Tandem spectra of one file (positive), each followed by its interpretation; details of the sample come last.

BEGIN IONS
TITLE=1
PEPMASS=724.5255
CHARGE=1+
43.0176 6 C2H3O+
125.1316 7 C9H17+
171.1125 6
189.1255 4
281.2718 4
337.2698 5
338.2678 5 C20H36NO3+
361.2747 100 C23H37O3+
364.2618 22
583.5132 11
724.5190 20 C41H75NO7P+ (precursor)
END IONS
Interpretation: C41H75NO7P+; most likely C41H74NO7P as [M+H]+. No structure assigned. Retention time: 2.3 min.

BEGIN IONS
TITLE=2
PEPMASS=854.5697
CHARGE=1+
86.0957 9 C5H12N+
184.0424 6
184.0731 100
185.0738 5
228.0776 9 C10H15NO3P+
796.6172 9
854.5669 69 C50H81NO8P+ (precursor)
END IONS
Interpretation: Fragments are those of a phosphatidylcholine. Mass fits PC 42:10, C50H80NO8P, as [M+H]+. Retention time: 3.8 min.

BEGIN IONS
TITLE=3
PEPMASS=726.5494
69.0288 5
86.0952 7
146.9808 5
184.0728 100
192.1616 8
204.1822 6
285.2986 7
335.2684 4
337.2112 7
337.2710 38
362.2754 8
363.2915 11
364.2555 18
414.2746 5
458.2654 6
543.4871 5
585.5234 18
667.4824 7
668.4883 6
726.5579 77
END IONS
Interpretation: Not annotated. Retention time: 4.7 min.

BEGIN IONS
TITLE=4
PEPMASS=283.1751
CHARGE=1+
45.0337 100 C2H5O+
81.0694 7 C6H9+
89.0597 21 C4H9O2+ (loss of C8H18O5)
149.0616 12
151.0643 7
177.0887 52
END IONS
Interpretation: Hexaethylene glycol, OCCOCCOCCOCCOCCOCCO or a close isomer (C12H26O7, [M+H]+). Retention time: 4.7 min.
Chance of each structure for C12H26O7 [M+H]+: Hexaethylene glycol, OCCOCCOCCOCCOCCOCCO: 47%; not listed: 53%

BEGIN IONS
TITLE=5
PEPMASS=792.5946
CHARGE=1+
99.0768 5
179.9777 5
184.0737 83
546.3610 8
577.5143 5
603.5281 11
651.5288 80
652.5353 7
734.5637 100 C44H79O6P+•
735.5647 17
792.5876 52 C46H83NO7P+ (precursor)
END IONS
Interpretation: [M+H]+ of PC O-38:6, C46H82NO7P (rule-based lipid annotation). Retention time: 4.8 min.

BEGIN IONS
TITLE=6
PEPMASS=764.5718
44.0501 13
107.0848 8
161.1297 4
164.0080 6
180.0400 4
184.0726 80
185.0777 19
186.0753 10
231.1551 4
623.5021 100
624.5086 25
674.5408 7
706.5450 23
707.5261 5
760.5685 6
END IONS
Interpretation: Not annotated. Retention time: 4.9 min.

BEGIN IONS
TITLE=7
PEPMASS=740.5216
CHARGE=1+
44.0499 7 C2H6N+
86.0945 7
177.1591 7
184.0685 5
411.2003 4
441.2296 6
505.3118 5
599.5029 100 C39H67O4+ (loss of C2H8NO4P)
600.5079 18
603.5961 5
681.5004 5
682.4583 15 C38H67O8P+•
740.5175 25 C41H75NO8P+ (precursor)
END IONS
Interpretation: Level 3: PE 36:4 | C41H74NO8P | [M+H]+. Retention time: 5.0 min.

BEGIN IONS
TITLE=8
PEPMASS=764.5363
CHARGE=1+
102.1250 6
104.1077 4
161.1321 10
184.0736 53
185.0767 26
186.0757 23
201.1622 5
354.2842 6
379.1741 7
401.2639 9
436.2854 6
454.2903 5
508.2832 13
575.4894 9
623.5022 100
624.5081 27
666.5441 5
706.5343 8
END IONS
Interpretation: Unknown. Retention time: 5.0 min.

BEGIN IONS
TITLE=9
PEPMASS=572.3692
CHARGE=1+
45.0454 14
98.9839 5 H4O4P+
101.0601 5 C5H9O2+
104.1063 56 C5H14NO+
114.0677 6
124.9916 7
128.0811 5
184.0724 100
185.0731 17
223.1395 4
335.2544 5
415.2437 11
479.3326 5
496.3350 12
497.3430 66
498.3347 5 C27H49NO5P+ (loss of C3H6O2)
572.3671 90 C30H55NO7P+ (precursor)
END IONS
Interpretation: Lipid: LPC 22:4 (C30H54NO7P, [M+H]+). Retention time: 5.4 min.

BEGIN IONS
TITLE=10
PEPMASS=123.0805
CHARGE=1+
43.0190 17 C2H3O+ (loss of C6H8)
55.0546 66 C4H7+ (loss of C4H4O)
67.0548 39 C5H7+ (loss of C3H4O)
69.0346 64 C4H5O+ (loss of C4H6)
79.0528 10
81.0692 40 C6H9+ (loss of C2H2O)
82.0268 8
93.0545 14
95.0477 8
95.0855 48 C7H11+ (loss of CO)
96.0400 10
96.0666 10
123.0815 100 C8H11O+ (precursor)
END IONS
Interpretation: Composition C8H11O+; not identified further. Retention time: 5.5 min.
Chance of each structure for C8H10O [M+H]+: 2-Ethylphenol, CCc1ccccc1O: 30%; oct-2-en-7-yn-4-one, C#CCCC(=O)C=CC: 4%; not listed: 66%

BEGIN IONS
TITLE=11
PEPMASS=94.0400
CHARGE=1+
40.0188 68 C2H2N+ (loss of C2H2N2)
43.0304 16
52.0191 15 C3H2N+ (loss of CH2N2)
66.0453 23
67.0298 100 C3H3N2+ (loss of HCN)
67.0520 8
67.9548 5
78.0388 7
94.0399 76 C4H4N3+ (precursor)
END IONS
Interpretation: C4H4N3+; most likely C4H3N3 as [M+H]+. No structure assigned. Retention time: 5.7 min.
Chance of each structure for C4H3N3 [M+H]+: 1H-imidazole-5-carbonitrile, N#Cc1cnc[nH]1: 8%; 2-(aminomethylidene)propanedinitrile, N#CC(C#N)=CN: 7%; not listed: 85%

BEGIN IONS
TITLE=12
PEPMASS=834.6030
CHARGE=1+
86.0949 5
184.0736 100
185.0760 12
492.4834 5
617.3696 6
760.5820 9
775.5782 6
816.5870 9 C48H83NO7P+ (loss of H2O)
834.5984 99 C48H85NO8P+ (precursor)
END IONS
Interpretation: Lipid: PC 40:6 (C48H84NO8P, [M+H]+). Retention time: 6.8 min.

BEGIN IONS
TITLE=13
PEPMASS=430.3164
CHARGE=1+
45.0459 36
60.0799 9 C3H10N+
85.0281 53 C4H5O2+
95.0813 8
133.0873 4
153.0542 8 C8H9O3+
161.1308 7
167.1388 8
184.0739 4
189.0903 6 C12H13O2+
197.1342 10
212.1278 4 C11H18NO3+
237.1097 4
251.1946 10
269.2058 8
311.2894 12
325.2289 3
326.2457 6 C22H32NO+ (loss of CH12O5)
353.2301 6 C20H33O5+ (loss of C3H11NO)
359.2109 16
398.1596 7
430.3165 100 C23H44NO6+ (precursor)
END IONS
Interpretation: Lipid: CAR 16:1;O2 (C23H43NO6, [M+H]+). Retention time: 8.1 min.

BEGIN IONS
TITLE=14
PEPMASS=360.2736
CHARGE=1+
57.0699 8 C4H9+
60.0815 31 C3H10N+
85.0286 99 C4H5O2+
87.0467 17
100.1121 21 C6H14N+
115.0740 10 C6H11O2+
119.0822 16
131.0604 14
132.0626 7
145.0457 17
163.1494 7
177.0870 10
195.1081 4
213.1078 9
270.2770 11 C17H36NO+ (loss of C2H2O4)
283.1717 11
283.1895 11 C16H27O4+ (loss of C3H11NO)
324.1257 10
342.0840 7
360.2762 100 C19H38NO5+ (precursor)
END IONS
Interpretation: [M+H]+ of CAR 12:0;O, C19H37NO5 (rule-based lipid annotation). Retention time: 8.2 min.

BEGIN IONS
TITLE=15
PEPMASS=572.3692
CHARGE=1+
45.0338 22 C2H5O+
59.0611 26
89.0590 20
100.1138 7
104.1069 47 C5H14NO+
105.1112 9
133.0838 7
134.0766 6
158.1328 7
161.0854 3
184.0716 66
189.0922 12
215.1269 13 C11H19O4+
266.0976 19
411.2370 6
572.3680 100 C30H55NO7P+ (precursor)
END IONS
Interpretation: Fragments are those of a lysophosphatidylcholine. Mass fits LPC 22:4, C30H54NO7P, as [M+H]+. Retention time: 8.8 min.

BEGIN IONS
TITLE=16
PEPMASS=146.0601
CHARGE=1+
58.9947 16
72.0781 8
91.0535 89 C7H7+ (loss of C2HNO)
100.0225 20
117.0573 16 C8H7N+•
118.0653 100 C8H8N+ (loss of CO)
131.0712 14
END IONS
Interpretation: Composition C9H8NO+; not identified further. Retention time: 9.1 min.

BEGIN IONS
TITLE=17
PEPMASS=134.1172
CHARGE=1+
45.0337 27 C2H5O+ (loss of C4H11NO)
72.0821 14
86.0961 100 C5H12N+ (loss of CH4O2)
90.0915 29 C4H12NO+ (loss of C2H4O)
108.0502 14
116.1067 11 C6H14NO+ (loss of H2O)
118.0359 14
134.1179 9 C6H16NO2+ (precursor)
END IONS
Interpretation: Composition C6H16NO2+; not identified further. Retention time: 9.2 min.

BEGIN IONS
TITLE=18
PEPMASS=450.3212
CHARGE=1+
43.0183 15 C2H3O+
74.0968 14 C4H12N+
76.0372 22
84.9103 11
100.1105 5
115.0752 21 C6H11O2+
135.1135 5
137.0971 10 C9H13O+
158.0778 16
161.1311 9 C12H17+
173.1299 10
177.1268 16 C12H17O+
205.1162 8
215.1770 26
217.1591 6 C15H21O+
229.1590 13 C16H21O+
244.2136 6
257.1331 8
257.2095 11 C15H29O3+ (loss of C11H15NO2)
266.1747 7 C15H24NO3+ (loss of C11H20O2)
278.1788 7
292.1887 10 C17H26NO3+ (loss of C9H18O2)
294.2121 8
297.2148 8
321.2487 10
322.2621 11
326.2203 21
332.2150 21 C24H28O+•
339.2649 46
341.2214 5
396.2138 7
414.3014 100 C26H40NO3+ (loss of 2 H2O)
415.2943 7
END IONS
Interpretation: Glycoursodeoxycholic acid, CC(CCC(=O)NCC(=O)O)C1CCC2C3C(O)CC4CC(O)CCC4(C)C3CCC12C or a close isomer (C26H43NO5, [M+H]+). Retention time: 9.7 min.
Chance of each structure for C26H43NO5 [M+H]+: glycodeoxycholic acid, CC(CCC(=O)NCC(=O)O)C1CCC2C3CCC4CC(O)CCC4(C)C3CC(O)C12C: 30%; Glycoursodeoxycholic acid, CC(CCC(=O)NCC(=O)O)C1CCC2C3C(O)CC4CC(O)CCC4(C)C3CCC12C: 7%; not listed: 63%

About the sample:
Species: Homo sapiens
Acquired on: 6545 Q-TOF LC/MS
Sample metadata: dose: 10 uL injection
Project: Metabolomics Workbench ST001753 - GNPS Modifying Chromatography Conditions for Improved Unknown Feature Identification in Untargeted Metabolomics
